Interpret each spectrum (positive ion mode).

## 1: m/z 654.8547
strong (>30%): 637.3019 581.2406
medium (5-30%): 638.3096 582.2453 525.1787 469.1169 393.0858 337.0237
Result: Not annotated. Retention time: 163 s.

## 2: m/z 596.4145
strong (>30%): 596.4157 [C33H58NO8+ (precursor)] 403.3573 [C27H47O2+]
medium (5-30%): 561.4876 543.3668 [C33H51O6+ (loss of 2 H2O + NH3)] 468.3606 137.0600 [C8H9O2+]
weak (<5%): 427.3593 [C29H47O2+] 141.0182
Result: Likely formula C33H54O8 ([M+NH4]+, ion C33H58NO8+). Confidence 0.98. Retention time: 169 s.

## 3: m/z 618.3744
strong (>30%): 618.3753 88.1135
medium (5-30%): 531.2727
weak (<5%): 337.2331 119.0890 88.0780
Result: Unassigned. Retention time: 174 s.

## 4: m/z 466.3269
strong (>30%): 466.3274 [C23H49NO6P+ (precursor)] 294.3159 [C20H40N+]
medium (5-30%): 448.3184 [C23H47NO5P+ (loss of H2O)] 312.3259 [C20H42NO+]
weak (<5%): 431.3475 423.2900 403.3555 392.2912 [C20H43NO4P+ (loss of C3H6O2)]
Result: Likely formula C23H48NO6P ([M+H]+, ion C23H49NO6P+). Confidence 0.98. Retention time: 176 s.

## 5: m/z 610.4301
strong (>30%): 610.4294 [C34H60NO8+ (precursor)] 417.3727 [C28H49O2+] 151.0756 [C9H11O2+]
medium (5-30%): 557.3828 [C34H53O6+ (loss of 2 H2O + NH3)] 482.3772 [C32H50O3+•] 441.3746 [C30H49O2+]
weak (<5%): 593.4084 [C34H57O8+ (loss of NH3)] 355.0719 175.0740 141.0179
Result: Likely formula C34H56O8 ([M+NH4]+, ion C34H60NO8+). Confidence 1.00. Retention time: 182 s.
Structure candidates for C34H56O8 [M+NH4]+, most likely first: 0.19 Cc1c(OC2OC(C(=O)O)C(O)C(O)C2O)cc2c(c1C)OC(C)(CCCC(C)CCCC(C)CCCC(C)C)CC2 (in silico); 0.81 not listed

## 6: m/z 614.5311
strong (>30%): 614.5252 597.5082 [C36H69O6+ (loss of NH3)] 579.4994 [C36H67O5+ (loss of H2O + NH3)] 561.4868 [C36H65O4+ (loss of 2 H2O + NH3)] 317.2697 [C18H37O4+] 299.2591 [C18H35O3+] 281.2485 [C18H33O2+] 263.2370 [C18H31O+]
medium (5-30%): 554.2874 554.2542 543.4666 437.3819 415.2526 315.2549 [C18H35O4+] 297.2469 280.2369 245.2263 [C18H29+] 171.1028 [C9H15O3+]
weak (<5%): 489.0714 298.2417 279.2310 [C18H31O2+] 185.1168 [C10H17O3+]
Result: Ion formula C36H72NO6+; adduct and structure open. Confidence 0.95. Retention time: 185 s.

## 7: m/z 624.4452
strong (>30%): 624.4432 [C35H62NO8+ (precursor)] 431.3875 [C29H51O2+] 165.0913 [C10H13O2+]
medium (5-30%): 607.4188 [C35H59O8+ (loss of NH3)]
Result: Likely formula C35H58O8 ([M+NH4]+, ion C35H62NO8+). Confidence 1.00. Retention time: 192 s.
Structure candidates for C35H58O8 [M+NH4]+, most likely first: 0.23 Cc1c(C)c2c(c(C)c1OC1OC(C(=O)O)C(O)C(O)C1O)CCC(C)(CCCC(C)CCCC(C)CCCC(C)C)O2 (in silico); 0.77 not listed

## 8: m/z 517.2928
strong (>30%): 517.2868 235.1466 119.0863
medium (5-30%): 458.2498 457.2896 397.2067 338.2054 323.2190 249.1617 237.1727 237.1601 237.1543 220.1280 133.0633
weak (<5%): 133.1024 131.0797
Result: No confident match or formula. Retention time: 194 s.

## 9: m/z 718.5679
strong (>30%): 718.5571
medium (5-30%): 683.5180 658.5630 184.0724 [C5H15NO4P+]
weak (<5%): 701.5265 683.4827 665.4918 512.4022 434.2237 399.2352 289.2924
Result: [M+H]+ of PC O-32:1, C40H80NO7P (rule-based lipid annotation). Retention time: 197 s.

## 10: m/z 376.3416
strong (>30%): 359.3145 [C21H43O4+ (loss of NH3)] 341.3042 [C21H41O3+ (loss of H2O + NH3)]
medium (5-30%): 376.3417 [C21H46NO4+ (precursor)] 285.2781 [C18H37O2+ (loss of C3H9NO2)] 267.2679 [C18H35O+]
weak (<5%): 109.1017 95.0867 71.0877 57.0725
Result: Likely formula C21H42O4 ([M+NH4]+, ion C21H46NO4+). Confidence 1.00. Retention time: 224 s.

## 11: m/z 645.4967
strong (>30%): 645.4929 [C35H70N2O6P+ (precursor)] 184.0723 [C5H15NO4P+]
weak (<5%): 643.4703 643.3869 125.0020
Result: SM 30:2;O2, C35H69N2O6P, [M+H]+; sphingomyelin by its class-specific fragments. Retention time: 225 s.

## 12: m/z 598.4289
strong (>30%): 598.4285 [C33H60NO8+ (precursor)] 405.3739 [C27H49O2+]
medium (5-30%): 581.4028 [C33H57O8+ (loss of NH3)] 545.3817 [C33H53O6+ (loss of 2 H2O + NH3)] 318.1843 [C22H24NO+]
weak (<5%): 581.5092 470.3793 459.3289 429.3706 317.1873
Result: Likely formula C33H56O8 ([M+NH4]+, ion C33H60NO8+). Confidence 0.92. Retention time: 238 s.
Structure candidates for C33H56O8 [M+NH4]+, most likely first: 0.21 CCCCCCCCCCCCCCCCCCCCCc1cc(O)cc(OC2OC(C(=O)O)C(O)C(O)C2O)c1 (in silico); 0.79 not listed

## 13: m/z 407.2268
strong (>30%): 182.9789 [C4H7O4S2+] 164.9681 [C4H5O3S2+] 136.9734 [C3H5O2S2+]
medium (5-30%): 347.1103 347.0248 302.9606 295.1031 [C12H23O4S2+] 259.0708 241.0641 240.8921 224.0703 224.0534 222.8794 208.0321 198.9700 108.9804 71.0875 57.0730
weak (<5%): 320.8968 300.9557 151.0218 [C8H7OS+] 108.9743
Result: Likely formula C20H38O4S2 ([M+H]+, ion C20H39O4S2+). Confidence 0.91. Retention time: 242 s.
Structure candidates for C20H38O4S2 [M+H]+, most likely first: 0.36 CCCCC(CC)COC(=O)CSSCC(=O)OCC(CC)CCCC; 0.05 CCCCC(C)CCOC(=O)CSSCC(=O)OCCC(C)CCCC; 0.05 CC(C)CCC(C)COC(=O)CSSCC(=O)OCC(C)CCC(C)C; 0.04 octyl 2-[(2-octoxy-2-oxoethyl)disulfanyl]acetate, CCCCCCCCOC(=O)CSSCC(=O)OCCCCCCCC; 0.04 CCCC(C)C(C)COC(=O)CSSCC(=O)OCC(C)C(C)CCC; 0.46 not listed

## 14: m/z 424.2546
strong (>30%): 407.2281 [C20H39O4S2+ (loss of NH3)] 295.1014 182.9778 [C4H7O4S2+] 164.9673 [C4H5O3S2+] 136.9725 [C3H5O2S2+]
medium (5-30%): 424.2557 [C20H42NO4S2+ (precursor)] 149.0252 108.9794
weak (<5%): 106.9607 78.9689 71.0872
Result: Likely formula C20H38O4S2 ([M+NH4]+, ion C20H42NO4S2+). Confidence 0.95. Retention time: 244 s.
Structure candidates for C20H38O4S2 [M+NH4]+, most likely first: 0.29 CCCCC(CC)COC(=O)CSSCC(=O)OCC(CC)CCCC; 0.14 CC(C)CCCCCOC(=O)CSSCC(=O)OCCCCCC(C)C; 0.07 octyl 2-[(2-octoxy-2-oxoethyl)disulfanyl]acetate, CCCCCCCCOC(=O)CSSCC(=O)OCCCCCCCC; 0.04 CCCCC(C)CCOC(=O)CSSCC(=O)OCCC(C)CCCC; 0.03 CC(C)CCC(C)COC(=O)CSSCC(=O)OCC(C)CCC(C)C; 0.43 not listed

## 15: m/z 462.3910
strong (>30%): 462.3944 [C29H52NO3+ (precursor)] 445.3703 [C29H49O3+ (loss of NH3)] 444.3831 [C29H50NO2+ (loss of H2O)]
medium (5-30%): 445.1188 429.0930 427.3588 [C29H47O2+ (loss of H2O + NH3)] 403.3599 [C27H47O2+ (loss of C2H5NO)] 401.3755 399.3631 [C28H47O+ (loss of CH5NO2)] 341.0189 203.1055 167.0698 [C9H11O3+] 151.0760 [C9H11O2+] 135.0800 [C9H11O+]
weak (<5%): 427.3080 417.3732 [C28H49O2+ (loss of CH3NO)] 381.3532 [C28H45+ (loss of CH7NO3)] 359.0231 177.0908 [C11H13O2+] 166.0873 [C9H12NO2+] 165.0911 [C10H13O2+] 149.0500
Result: Ion formula C29H52NO3+; adduct and structure open. Confidence 0.99. Retention time: 251 s.

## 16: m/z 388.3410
strong (>30%): 371.3143 [C22H43O4+ (loss of NH3)] 129.0547 [C6H9O3+]
medium (5-30%): 388.3404 [C22H46NO4+ (precursor)] 371.2175 259.1908 [C14H27O4+] 241.1773 147.0644 [C6H11O4+] 111.0451 [C6H7O2+] 101.0595 [C5H9O2+]
weak (<5%): 71.0880 57.0730
Result: Ion formula C22H46NO4+; adduct and structure open. Class: Fatty Acyls. Confidence 1.00. Retention time: 257 s.

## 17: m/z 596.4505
strong (>30%): 596.4537 [C34H62NO7+ (precursor)] 417.3743 [C28H49O2+] 151.0759 [C9H11O2+]
medium (5-30%): 543.3924
weak (<5%): 180.0907 85.0403
Result: Likely formula C34H58O7 ([M+NH4]+, ion C34H62NO7+). Confidence 0.96. Retention time: 285 s.
Structure candidates for C34H58O7 [M+NH4]+, most likely first: 0.08 Cc1c(OC2OC(CO)C(O)C(O)C2O)cc2c(c1C)OC(C)(CCCC(C)CCCC(C)CCCC(C)C)CC2 (in silico); 0.05 Cc1c(C)c2c(c(C3OC(CO)C(O)C(O)C3O)c1O)CCC(C)(CCCC(C)CCCC(C)CCCC(C)C)O2; 0.87 not listed

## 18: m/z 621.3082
strong (>30%): 621.3108 [C33H51O7P2+ (precursor)] 509.1854 [C25H35O7P2+]
medium (5-30%): 565.2471 [C29H43O7P2+ (loss of C4H8)] 453.1226 [C21H27O7P2+] 335.1776 279.1154 223.0523 [C11H12O3P+]
weak (<5%): 433.1539 [C19H31O7P2+] 397.0609 [C17H19O7P2+] 297.1267 271.2073 [C19H27O+] 215.1438 [C15H19O+]
Result: Likely formula C33H50O7P2 ([M+H]+, ion C33H51O7P2+). Confidence 0.95. Retention time: 292 s.
Structure candidates for C33H50O7P2 [M+H]+, most likely first: 0.30 CC(C)(C)c1ccc(OP2OCC3(CO2)COP(=O)(Oc2ccc(C(C)(C)C)cc2C(C)(C)C)OC3)c(C(C)(C)C)c1; 0.04 CC(C)(C)c1ccc(OP2(=O)OCC3(CO2)COP(=O)(c2ccc(C(C)(C)C)cc2C(C)(C)C)OC3)c(C(C)(C)C)c1 (in silico); 0.66 not listed

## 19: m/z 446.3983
strong (>30%): 446.3957 [C29H52NO2+ (precursor)] 428.3868 [C29H50NO+ (loss of H2O)] 165.0914 [C10H13O2+]
medium (5-30%): 429.3728 [C29H49O2+ (loss of NH3)]
weak (<5%): 203.1324 164.1077
Result: Ion formula probably C29H52NO2+. This ion alone may not settle the call. Confidence 0.72. Retention time: 306 s.

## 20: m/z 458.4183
strong (>30%): 458.4205 [C27H56NO4+ (precursor)]
medium (5-30%): 325.3109 [C21H41O2+] 174.1492 [C9H20NO2+]
weak (<5%): 440.3946 406.2476 324.2772 192.1634 156.1378 [C9H18NO+] 116.1082 [C6H14NO+] 98.0966 [C6H12N+]
Result: Likely formula C27H55NO4 ([M+H]+, ion C27H56NO4+). Confidence 0.94. Retention time: 306 s.
Structure candidates for C27H55NO4 [M+H]+, most likely first: 0.10 CCCCCCCCCCCCCCCCCC(=O)OC(C)CN(CC(C)O)CC(C)O (in silico); 0.90 not listed

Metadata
Organism or sample type: Homo sapiens
Run details: time: visit 4; clinical group: metabolic syndrome; material: plasma
Title: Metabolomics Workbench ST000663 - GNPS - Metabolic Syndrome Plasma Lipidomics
